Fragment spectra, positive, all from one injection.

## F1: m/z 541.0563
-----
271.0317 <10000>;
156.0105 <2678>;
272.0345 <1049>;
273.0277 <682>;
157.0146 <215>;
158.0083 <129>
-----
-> No confident match or formula. Elutes at 113 s.

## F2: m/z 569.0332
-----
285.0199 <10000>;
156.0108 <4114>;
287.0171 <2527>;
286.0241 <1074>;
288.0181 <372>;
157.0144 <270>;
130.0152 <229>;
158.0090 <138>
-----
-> The ion is C20H19Cl2N8O4S2+. Class: Benzene and substituted derivatives. (p = 0.99). Elutes at 131 s.

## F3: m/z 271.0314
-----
156.0104 <10000> C6H6NO2S+;
271.0314 <7837> C9H11N4O2S2+ (precursor);
108.0436 <1892> C6H6NO+;
92.0482 <1237> C6H6N+;
157.0131 <663>;
116.0272 <436> C3H6N3S+;
158.0088 <230> C6H8NS2+;
120.0539 <164>;
110.0557 <138>;
93.0509 <122>
-----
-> Putatively sulfamethizole (C9H10N4O2S2, [M+H]+): Cc1nnc(NS(=O)(=O)c2ccc(N)cc2)s1. Belongs to Benzene and substituted derivatives. Elutes at 109 s.

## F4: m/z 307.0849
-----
307.0853 <10000> C13H15N4O3S+ (precursor);
184.0062 <705> C7H6NO3S+;
204.0415 <611>;
241.1085 <464> C13H13N4O+ loss of H2O2S;
123.0764 <435>;
124.0861 <419> C6H10N3+;
186.0335 <351> C6H8N3O2S+;
238.0835 <302>;
282.0889 <234>;
182.0624 <211> C9H12NOS+
-----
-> Likely formula C13H14N4O3S ([M+H]+, ion C13H15N4O3S+). Class: Benzene and substituted derivatives. (p = 0.91). Elutes at 105 s.
Ranked candidates for C13H14N4O3S [M+H]+: Cc1cc(C)nc(NS(=O)(=O)c2ccc(NC=O)cc2)n1, p=13%; C=Nc1ccc(S(=O)(=O)Nc2nc(C)cc(C)n2)cc1O (in silico), p=11%; formylsulfamethin, Cc1cc(NS(=O)(=O)c2ccc(NC=O)cc2)nc(C)n1, p=7%; none of these, p=69%

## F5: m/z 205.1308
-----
205.1307 <10000> C10H18N2NaO+ (precursor);
178.1192 <1082> C9H17NNaO+ loss of HCN;
196.1372 <97>;
179.1245 <93>;
185.0082 <61>;
194.0459 <56>
-----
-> The ion is C10H18N2NaO+. (p = 0.93). Elutes at 172 s.

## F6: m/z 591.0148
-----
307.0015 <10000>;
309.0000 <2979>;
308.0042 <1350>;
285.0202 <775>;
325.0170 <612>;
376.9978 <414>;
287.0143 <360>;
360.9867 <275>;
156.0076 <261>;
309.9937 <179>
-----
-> The ion is C20H18Cl2N8NaO4S2+. Class: Benzene and substituted derivatives. (p = 0.97). Elutes at 129 s.

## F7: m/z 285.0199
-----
156.0104 <10000> C6H6NO2S+;
285.0201 <8823> C10H10ClN4O2S+ (precursor);
108.0435 <1464> C6H6NO+;
92.0483 <1124> C6H6N+;
157.0121 <624>;
130.0157 <367>;
158.0072 <234>
-----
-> Best structure, with high confidence: Sulfachloropyridazine, Nc1ccc(S(=O)(=O)Nc2ccc(Cl)nn2)cc1 (C10H9ClN4O2S, [M+H]+). Class: Benzene and substituted derivatives. (p = 0.91). Elutes at 130 s.
Ranked candidates for C10H9ClN4O2S [M+H]+: Sulfachloropyridazine, Nc1ccc(S(=O)(=O)Nc2ccc(Cl)nn2)cc1, p=91%; Sulfaclozine, Nc1ccc(S(=O)(=O)Nc2cncc(Cl)n2)cc1, p=4%; none of these, p=5%

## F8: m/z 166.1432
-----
149.1161 <10000> C7H17O3+ loss of NH3;
117.0904 <1368> C6H13O2+ loss of CH7NO;
131.1061 <1301> C7H15O2+ loss of H2O + NH3;
150.1178 <436>;
121.0494 <399>;
166.1428 <280> C7H20NO3+ (precursor);
112.0440 <194>
-----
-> Likely formula C7H16O3 ([M+NH4]+, ion C7H20NO3+). (p = 0.96). Elutes at 94 s.

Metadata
Species: Homo sapiens
Mass spectrometer: maXis
Method: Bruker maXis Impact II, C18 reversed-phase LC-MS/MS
Clinical group: cystic fibrosis
Extract: ethyl acetate and methanol
Material: sputum
Dataset: Longitudinal CF Sputum Samples
Repository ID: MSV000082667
